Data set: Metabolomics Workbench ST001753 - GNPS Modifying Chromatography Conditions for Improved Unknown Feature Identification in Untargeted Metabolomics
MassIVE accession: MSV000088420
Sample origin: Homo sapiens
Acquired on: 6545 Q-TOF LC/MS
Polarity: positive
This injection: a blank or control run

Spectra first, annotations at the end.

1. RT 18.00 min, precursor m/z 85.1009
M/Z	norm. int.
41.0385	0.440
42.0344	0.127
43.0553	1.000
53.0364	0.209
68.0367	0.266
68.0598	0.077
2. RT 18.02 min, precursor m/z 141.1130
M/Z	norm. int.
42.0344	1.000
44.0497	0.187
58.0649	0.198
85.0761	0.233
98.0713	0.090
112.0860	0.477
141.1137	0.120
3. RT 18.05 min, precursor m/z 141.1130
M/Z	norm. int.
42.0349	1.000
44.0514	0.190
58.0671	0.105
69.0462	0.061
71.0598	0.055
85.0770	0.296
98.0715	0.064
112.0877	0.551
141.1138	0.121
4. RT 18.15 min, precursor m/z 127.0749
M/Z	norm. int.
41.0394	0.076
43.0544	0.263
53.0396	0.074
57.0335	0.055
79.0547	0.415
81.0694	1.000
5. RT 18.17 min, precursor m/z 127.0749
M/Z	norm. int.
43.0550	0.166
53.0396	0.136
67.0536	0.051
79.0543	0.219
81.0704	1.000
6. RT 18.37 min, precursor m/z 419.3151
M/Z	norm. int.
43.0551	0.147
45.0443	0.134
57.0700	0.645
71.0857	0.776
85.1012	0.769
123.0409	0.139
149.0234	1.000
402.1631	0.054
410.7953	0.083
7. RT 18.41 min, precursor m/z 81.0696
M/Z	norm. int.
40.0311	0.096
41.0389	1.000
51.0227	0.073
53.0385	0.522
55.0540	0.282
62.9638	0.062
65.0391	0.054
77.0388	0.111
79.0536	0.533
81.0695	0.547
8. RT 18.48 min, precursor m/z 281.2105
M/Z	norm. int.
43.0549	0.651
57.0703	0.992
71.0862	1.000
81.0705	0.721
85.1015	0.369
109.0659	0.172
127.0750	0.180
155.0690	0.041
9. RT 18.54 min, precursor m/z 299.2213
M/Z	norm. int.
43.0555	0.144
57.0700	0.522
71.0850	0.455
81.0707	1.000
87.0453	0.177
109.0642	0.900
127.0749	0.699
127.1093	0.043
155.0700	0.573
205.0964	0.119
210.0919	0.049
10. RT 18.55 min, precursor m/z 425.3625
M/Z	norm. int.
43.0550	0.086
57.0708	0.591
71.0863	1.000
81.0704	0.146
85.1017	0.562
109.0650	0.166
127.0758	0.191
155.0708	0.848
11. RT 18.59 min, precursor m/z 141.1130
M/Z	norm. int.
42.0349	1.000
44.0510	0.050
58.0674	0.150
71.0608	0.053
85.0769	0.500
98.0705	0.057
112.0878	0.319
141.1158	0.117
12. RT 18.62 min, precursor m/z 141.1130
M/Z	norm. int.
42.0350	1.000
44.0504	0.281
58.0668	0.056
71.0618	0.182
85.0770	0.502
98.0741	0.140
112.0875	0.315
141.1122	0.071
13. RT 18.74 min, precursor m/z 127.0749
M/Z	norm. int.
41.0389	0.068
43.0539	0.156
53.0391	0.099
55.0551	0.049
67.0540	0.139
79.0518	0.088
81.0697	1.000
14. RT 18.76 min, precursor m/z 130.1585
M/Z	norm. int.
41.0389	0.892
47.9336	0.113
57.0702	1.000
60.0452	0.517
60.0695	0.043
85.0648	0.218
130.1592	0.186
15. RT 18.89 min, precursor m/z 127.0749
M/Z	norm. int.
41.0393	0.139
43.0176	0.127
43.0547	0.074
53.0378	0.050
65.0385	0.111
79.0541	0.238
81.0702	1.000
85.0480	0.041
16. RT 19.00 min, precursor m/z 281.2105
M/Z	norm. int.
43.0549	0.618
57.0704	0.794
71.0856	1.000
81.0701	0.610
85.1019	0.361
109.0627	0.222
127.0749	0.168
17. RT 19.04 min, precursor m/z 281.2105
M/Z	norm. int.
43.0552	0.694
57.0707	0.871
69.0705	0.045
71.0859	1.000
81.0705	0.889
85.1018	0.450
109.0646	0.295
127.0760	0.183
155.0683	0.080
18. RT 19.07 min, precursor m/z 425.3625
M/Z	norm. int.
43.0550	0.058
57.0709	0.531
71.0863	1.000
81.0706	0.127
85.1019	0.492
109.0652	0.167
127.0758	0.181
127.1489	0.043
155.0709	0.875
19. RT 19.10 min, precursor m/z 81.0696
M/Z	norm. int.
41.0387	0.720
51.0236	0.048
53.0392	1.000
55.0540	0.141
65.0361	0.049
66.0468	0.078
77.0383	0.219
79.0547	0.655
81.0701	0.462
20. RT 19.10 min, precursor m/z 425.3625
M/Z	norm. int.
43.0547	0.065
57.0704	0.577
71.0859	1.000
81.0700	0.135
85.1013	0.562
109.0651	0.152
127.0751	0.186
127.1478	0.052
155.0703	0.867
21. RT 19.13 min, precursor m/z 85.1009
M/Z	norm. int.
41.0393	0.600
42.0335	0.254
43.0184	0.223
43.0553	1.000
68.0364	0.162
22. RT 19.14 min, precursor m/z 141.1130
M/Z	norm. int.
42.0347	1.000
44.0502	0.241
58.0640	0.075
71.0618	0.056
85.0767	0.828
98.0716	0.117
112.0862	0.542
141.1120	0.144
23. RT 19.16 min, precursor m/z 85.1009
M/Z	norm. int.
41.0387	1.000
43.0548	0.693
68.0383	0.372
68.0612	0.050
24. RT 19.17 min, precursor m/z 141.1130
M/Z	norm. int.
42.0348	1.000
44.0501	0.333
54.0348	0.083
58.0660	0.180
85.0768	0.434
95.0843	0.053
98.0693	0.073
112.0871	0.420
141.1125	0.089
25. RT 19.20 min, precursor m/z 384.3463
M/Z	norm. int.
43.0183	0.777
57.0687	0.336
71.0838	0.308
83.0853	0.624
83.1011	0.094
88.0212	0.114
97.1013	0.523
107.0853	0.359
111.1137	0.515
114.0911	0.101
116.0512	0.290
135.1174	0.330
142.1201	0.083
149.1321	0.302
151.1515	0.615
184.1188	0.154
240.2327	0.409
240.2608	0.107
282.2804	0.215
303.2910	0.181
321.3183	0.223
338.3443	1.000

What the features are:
1 (85.1009): Composition C6H13+; not identified further. May be an in-source fragment.
Annotated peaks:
  41.0385: C3H5+
  43.0553: C3H7+
2 (141.1130): Methenamine, C6H12N4, [M+H]+, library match (level 2). SMILES C1N2CN3CN1CN(C2)C3.
Annotated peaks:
  42.0344: C2H4N+
  44.0497: C2H6N+
  58.0649: C3H8N+
  85.0761: C4H9N2+
  98.0713: C4H8N3+
  112.0860: C5H10N3+
  141.1137: C6H13N4+ (precursor)
3 (141.1130): Methenamine, C6H12N4, [M+H]+, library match (level 2). SMILES C1N2CN3CN1CN(C2)C3.
Annotated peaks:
  42.0349: C2H4N+
  71.0598: C3H7N2+
  85.0770: C4H9N2+
  98.0715: C4H8N3+
  112.0877: C5H10N3+
  141.1138: C6H13N4+ (precursor)
4 (127.0749): Composition C7H11O2+; not identified further.
Annotated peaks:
  41.0394: C3H5+
  43.0544: C3H7+
  53.0396: C4H5+
  57.0335: C3H5O+
  79.0547: C6H7+
  81.0694: C6H9+
5 (127.0749): Composition C7H11O2+; not identified further.
Annotated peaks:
  43.0550: C3H7+
  53.0396: C4H5+
  67.0536: C5H7+
  79.0543: C6H7+
  81.0704: C6H9+
6 (419.3151): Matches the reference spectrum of Bis(3,5,5-trimethylhexyl) phthalate. Formula C26H42O4, ion [M+H]+, structure CC(CCOC(=O)c1ccccc1C(=O)OCCC(C)CC(C)(C)C)CC(C)(C)C. Alternative with the same formula: Maxacalcitol (C=C1C(=CC=C2CCCC3(C)C2CCC3C(C)OCCC(C)(C)O)CC(O)CC1O).
Annotated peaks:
  43.0551: C3H7+
  57.0700: C4H9+
  71.0857: C5H11+
  85.1012: C6H13+
  149.0234: C8H5O3+
7 (81.0696): Best ion formula, uncertain: C6H9+.
Annotated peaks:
  41.0389: C3H5+
  51.0227: C4H3+
  53.0385: C4H5+
  55.0540: C4H7+
  65.0391: C5H5+
  81.0695: C6H9+ (precursor)
8 (281.2105): Composition C17H29O3+; not identified further.
Annotated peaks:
  43.0549: C3H7+
  57.0703: C4H9+
  71.0862: C5H11+
  81.0705: C6H9+
  85.1015: C6H13+
  109.0659: C7H9O+
  127.0750: C7H11O2+
9 (299.2213): Likely formula C17H30O4 ([M+H]+, ion C17H31O4+).
Annotated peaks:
  57.0700: C4H9+
  71.0850: C5H11+
  81.0707: C6H9+
  109.0642: C7H9O+
  127.0749: C7H11O2+
  155.0700: C8H11O3+
Ranked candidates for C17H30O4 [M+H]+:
  2-(7-methyloctoxycarbonyl)cyclohexane-1-carboxylic acid, CC(C)CCCCCCOC(=O)C1CCCCC1C(=O)O (in silico) (0.07)
  Mono-isononyl-cyclohexane-1,2-dicarboxylate, CCCCC(C)CCCOC(=O)C1CCCCC1C(=O)O (0.05)
  none of these (0.88)
10 (425.3625): DINCH, C26H48O4, [M+H]+, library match (level 2). SMILES CC(C)CCCCCCOC(=O)C1CCCCC1C(=O)OCCCCCCC(C)C.
Annotated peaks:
  57.0708: C4H9+ from *CC(C)C
  71.0863: C5H11+ from *CCC(C)C
  81.0704: C6H9+
  85.1017: C6H13+ from *CCCC(C)C
  109.0650: C7H9O+
  127.0758: C7H11O2+
  155.0708: C8H11O3+
11 (141.1130): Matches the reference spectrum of Methenamine. Formula C6H12N4, ion [M+H]+, structure C1N2CN3CN1CN(C2)C3.
Annotated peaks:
  42.0349: C2H4N+
  71.0608: C3H7N2+
  85.0769: C4H9N2+
  98.0705: C4H8N3+
  112.0878: C5H10N3+
12 (141.1130): C6H12N4, seen as [M+H]+. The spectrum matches Methenamine, N12CN3CN(CN(C3)C1)C2 (MSI level 2).
Annotated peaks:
  42.0350: C2H4N+
  44.0504: C2H6N+
  85.0770: C4H9N2+
  112.0875: C5H10N3+
  141.1122: C6H13N4+ (precursor)
13 (127.0749): Composition C7H11O2+; not identified further.
Annotated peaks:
  41.0389: C3H5+
  43.0539: C3H7+
  53.0391: C4H5+
  55.0551: C4H7+
  67.0540: C5H7+
  81.0697: C6H9+
14 (130.1585): Composition C8H20N+; not identified further. Class: Organonitrogen compounds.
Annotated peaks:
  41.0389: C3H5+
  57.0702: C4H9+
  130.1592: C8H20N+ (precursor)
15 (127.0749): Composition C7H11O2+; not identified further.
Annotated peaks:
  41.0393: C3H5+
  43.0176: C2H3O+
  43.0547: C3H7+
  53.0378: C4H5+
  65.0385: C5H5+
  79.0541: C6H7+
  81.0702: C6H9+
16 (281.2105): Composition C17H29O3+; not identified further.
Annotated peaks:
  43.0549: C3H7+
  57.0704: C4H9+
  71.0856: C5H11+
  81.0701: C6H9+
  85.1019: C6H13+
  127.0749: C7H11O2+
17 (281.2105): Composition C17H29O3+; not identified further.
Annotated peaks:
  43.0552: C3H7+
  57.0707: C4H9+
  69.0705: C5H9+
  71.0859: C5H11+
  81.0705: C6H9+
  85.1018: C6H13+
  109.0646: C7H9O+
  127.0760: C7H11O2+
18 (425.3625): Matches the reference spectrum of DINCH. Formula C26H48O4, ion [M+H]+, structure CC(C)CCCCCCOC(=O)C1CCCCC1C(=O)OCCCCCCC(C)C.
Annotated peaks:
  57.0709: C4H9+ from *CC(C)C
  71.0863: C5H11+ from *CCC(C)C
  81.0706: C6H9+
  85.1019: C6H13+ from *CCCC(C)C
  109.0652: C7H9O+
  127.0758: C7H11O2+
  127.1489: C9H19+ from *CCCCCCC(C)C
  155.0709: C8H11O3+
19 (81.0696): Best ion formula, uncertain: C6H9+. Co-elutes with 17, which gives this ion as a fragment: possibly formed in the source.
Annotated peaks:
  41.0387: C3H5+
  51.0236: C4H3+
  53.0392: C4H5+
  55.0540: C4H7+
  81.0701: C6H9+ (precursor)
20 (425.3625): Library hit: DINCH; C26H48O4; [M+H]+; CC(C)CCCCCCOC(=O)C1CCCCC1C(=O)OCCCCCCC(C)C.
Annotated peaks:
  57.0704: C4H9+ from *CC(C)C
  71.0859: C5H11+ from *CCC(C)C
  81.0700: C6H9+
  85.1013: C6H13+ from *CCCC(C)C
  109.0651: C7H9O+
  127.0751: C7H11O2+
  127.1478: C9H19+ from *CCCCCCC(C)C
  155.0703: C8H11O3+
21 (85.1009): Composition C6H13+; not identified further.
Annotated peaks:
  41.0393: C3H5+
  43.0553: C3H7+
22 (141.1130): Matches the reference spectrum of Methenamine. Formula C6H12N4, ion [M+H]+, structure C1N2CN3CN1CN(C2)C3.
Annotated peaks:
  42.0347: C2H4N+
  44.0502: C2H6N+
  58.0640: C3H8N+
  85.0767: C4H9N2+
  98.0716: C4H8N3+
  112.0862: C5H10N3+
  141.1120: C6H13N4+ (precursor)
23 (85.1009): Composition C6H13+; not identified further.
Annotated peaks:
  41.0387: C3H5+
  43.0548: C3H7+
24 (141.1130): Neutral formula C6H12N4 ([M+H]+); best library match Methenamine, SMILES C1N2CN3CN1CN(C2)C3.
Annotated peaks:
  42.0348: C2H4N+
  44.0501: C2H6N+
  58.0660: C3H8N+
  85.0768: C4H9N2+
  112.0871: C5H10N3+
  141.1125: C6H13N4+ (precursor)
25 (384.3463): Likely formula C23H45NO3 ([M+H]+, ion C23H46NO3+).
Annotated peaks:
  43.0183: C2H3O+
  83.0853: C6H11+
  97.1013: C7H13+
  107.0853: C8H11+
  114.0911: C6H12NO+
  135.1174: C10H15+
  149.1321: C11H17+
  240.2327: C15H30NO+
  282.2804: C18H36NO+
  303.2910: C18H39O3+
  338.3443: C22H44NO+
